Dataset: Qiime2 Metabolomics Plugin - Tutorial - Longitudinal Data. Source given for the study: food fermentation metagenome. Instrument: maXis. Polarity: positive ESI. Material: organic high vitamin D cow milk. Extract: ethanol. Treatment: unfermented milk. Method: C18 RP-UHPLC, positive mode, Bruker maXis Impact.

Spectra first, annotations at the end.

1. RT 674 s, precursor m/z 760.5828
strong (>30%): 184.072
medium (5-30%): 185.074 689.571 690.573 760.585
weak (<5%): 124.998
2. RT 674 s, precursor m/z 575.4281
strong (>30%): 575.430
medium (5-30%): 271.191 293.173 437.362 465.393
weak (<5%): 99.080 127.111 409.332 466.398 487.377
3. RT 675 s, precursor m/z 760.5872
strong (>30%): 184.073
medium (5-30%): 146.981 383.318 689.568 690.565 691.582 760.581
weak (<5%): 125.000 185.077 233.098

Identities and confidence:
1 (760.5828): phosphatidylcholine; PC 34:1; C42H82NO8P; [M+H]+.
Annotated peaks: 184.072 C5H15NO4P+; 760.585 C42H83NO8P+ (precursor)
2 (575.4281): C33H60NaO6+; most likely C33H60O6 as [M+Na]+. No structure assigned. Likely class: Glycerolipids.
Annotated peaks: 99.080 C6H11O+; 127.111 C8H15O+; 271.191 C15H27O4+; 293.173 C17H25O4+; 409.332 C25H45O4+ (C8H15NaO2 lost); 437.362 C27H49O4+ (C6H11NaO2 lost); 465.393 C29H53O4+ (C4H7NaO2 lost); 575.430 C33H60NaO6+ (precursor)
3 (760.5872): C42H83NO8P+; most likely C42H82NO8P as [M+H]+. No structure assigned.
Annotated peaks: 125.000 C2H6O4P+; 184.073 C5H15NO4P+; 760.581 C42H83NO8P+ (precursor)
